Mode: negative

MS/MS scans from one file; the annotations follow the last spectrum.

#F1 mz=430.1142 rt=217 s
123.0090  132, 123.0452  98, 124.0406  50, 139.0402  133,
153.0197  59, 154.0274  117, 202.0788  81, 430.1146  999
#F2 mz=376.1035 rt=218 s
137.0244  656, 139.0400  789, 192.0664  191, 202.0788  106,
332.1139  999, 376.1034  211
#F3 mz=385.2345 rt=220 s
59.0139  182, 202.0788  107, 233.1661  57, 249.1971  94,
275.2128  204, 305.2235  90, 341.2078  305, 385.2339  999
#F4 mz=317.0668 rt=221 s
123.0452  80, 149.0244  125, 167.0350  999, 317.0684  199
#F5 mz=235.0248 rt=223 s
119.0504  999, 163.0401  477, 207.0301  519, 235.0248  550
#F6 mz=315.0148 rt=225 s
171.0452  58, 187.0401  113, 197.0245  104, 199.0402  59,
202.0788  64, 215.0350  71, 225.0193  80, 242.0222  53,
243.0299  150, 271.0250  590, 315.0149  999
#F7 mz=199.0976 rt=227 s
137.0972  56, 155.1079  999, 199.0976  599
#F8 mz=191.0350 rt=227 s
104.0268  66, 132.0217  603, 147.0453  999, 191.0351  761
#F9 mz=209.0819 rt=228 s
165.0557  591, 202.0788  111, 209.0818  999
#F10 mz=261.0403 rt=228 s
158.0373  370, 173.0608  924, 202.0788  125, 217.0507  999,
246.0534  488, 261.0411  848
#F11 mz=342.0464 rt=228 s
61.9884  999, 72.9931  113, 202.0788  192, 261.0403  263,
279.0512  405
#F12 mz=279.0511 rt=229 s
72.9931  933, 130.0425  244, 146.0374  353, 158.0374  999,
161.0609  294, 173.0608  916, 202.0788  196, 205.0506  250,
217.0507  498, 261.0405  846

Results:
F1 (430.1142): C21H20NO9- fits the precursor and fragments; [M-H]- of C21H21NO9. Structure not assigned.
Fragment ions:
430.1146: C21H20NO9- (precursor)
154.0274: C7H6O4-•
153.0197: C7H5O4-
139.0402: C7H7O3-
124.0406: C6H6NO2-
123.0452: C7H7O2-
F2 (376.1035): Ion C18H18NO8-, likely [M-H]- of C18H19NO8; structure open. Estimated probability 0.71.
Fragment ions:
376.1034: C18H18NO8- (precursor)
332.1139: C17H18NO6- (CO2 lost)
192.0664: C10H10NO3- (C8H8O5 lost)
139.0400: C7H7O3-
137.0244: C7H5O3-
F3 (385.2345): Tentative composition C19H33N2O6-.
Fragment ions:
385.2339: C19H33N2O6- (precursor)
341.2078: C17H29N2O5- (C2H4O lost)
305.2235: C18H29N2O2- (CH4O4 lost)
275.2128: C17H27N2O- (C2H6O5 lost)
249.1971: C15H25N2O- (C4H8O5 lost)
233.1661: C14H21N2O- (C5H12O5 lost)
59.0139: C2H3O2-
F4 (317.0668): [M-H]- of C16H14O7: Cc1cc(O)cc(O)c1C(=O)Oc1cc(O)cc(C)c1C(=O)O, or an isomer much like it. Class: Depsides and depsidones. Estimated probability 0.95.
Chance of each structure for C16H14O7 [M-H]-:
Lecanoric Acid, Cc1cc(OC(=O)c2c(C)cc(O)cc2O)cc(O)c1C(=O)O, p=0.30
Cc1cc(O)cc(O)c1C(=O)Oc1cc(O)cc(C)c1C(=O)O, p=0.08
none of these, p=0.62
Fragment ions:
317.0684: C16H13O7- (precursor)
167.0350: C8H7O4- (C8H6O3 lost)
149.0244: C8H5O3- (C8H8O4 lost)
123.0452: C7H7O2- (C9H6O5 lost)
F5 (235.0248): Ion C11H7O6-, likely [M-H]- of C11H8O6; structure open. Estimated probability 0.97.
Fragment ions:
235.0248: C11H7O6- (precursor)
207.0301: C10H7O5- (CO lost)
163.0401: C9H7O3- (C2O3 lost)
119.0504: C8H7O- (C3O5 lost)
F6 (315.0148): Ion C15H7O8-, likely [M-H]- of C15H8O8; structure open.
Fragment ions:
315.0149: C15H7O8- (precursor)
243.0299: C13H7O5- (C2O3 lost)
215.0350: C12H7O4- (C3O4 lost)
199.0402: C12H7O3- (C3O5 lost)
F7 (199.0976): Ion C10H15O4-, likely [M-H]- of C10H16O4; structure open. Estimated probability 1.00.
Chance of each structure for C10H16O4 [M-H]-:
2,7-dimethyloct-4-enedioic acid, CC(CC=CCC(C)C(=O)O)C(=O)O, p=0.11
2,6R-Dimethyl-2E-octen-1,8-dioic acid, CC(=CCCC(C)CC(=O)O)C(=O)O, p=0.07
none of these, p=0.82
Fragment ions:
199.0976: C10H15O4- (precursor)
155.1079: C9H15O2- (CO2 lost)
137.0972: C9H13O- (CH2O3 lost)
F8 (191.0350): Ion C10H7O4-, likely [M-H]- of C10H8O4; structure open.
Fragment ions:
191.0351: C10H7O4- (precursor)
147.0453: C9H7O2- (CO2 lost)
F9 (209.0819): Ion C11H13O4-, likely [M-H]- of C11H14O4; structure open. Estimated probability 0.93.
Fragment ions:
209.0818: C11H13O4- (precursor)
165.0557: C9H9O3- (C2H4O lost)
F10 (261.0403): Ion C13H9O6-, likely [M-H]- of C13H10O6; structure open.
Chance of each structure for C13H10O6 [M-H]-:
2-(4-methoxyphenyl)furan-3,4-dicarboxylic acid, COc1ccc(-c2occ(C(=O)O)c2C(=O)O)cc1, p=0.44
none of these, p=0.56
Fragment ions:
261.0411: C13H9O6- (precursor)
217.0507: C12H9O4- (CO2 lost)
173.0608: C11H9O2- (C2O4 lost)
158.0373: C10H6O2-•
F11 (342.0464): Formula only (level 4): ion C13H12NO10-; adduct uncertain.
Fragment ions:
72.9931: C2HO3-
F12 (279.0511): The ion is C13H11O7-. Estimated probability 1.00.
Fragment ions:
261.0405: C13H9O6- (H2O lost)
217.0507: C12H9O4- (CH2O3 lost)
205.0506: C11H9O4- (C2H2O3 lost)
173.0608: C11H9O2- (C2H2O5 lost)
161.0609: C10H9O2- (C3H2O5 lost)
158.0374: C10H6O2-•
146.0374: C9H6O2-•
130.0425: C9H6O-•
72.9931: C2HO3-
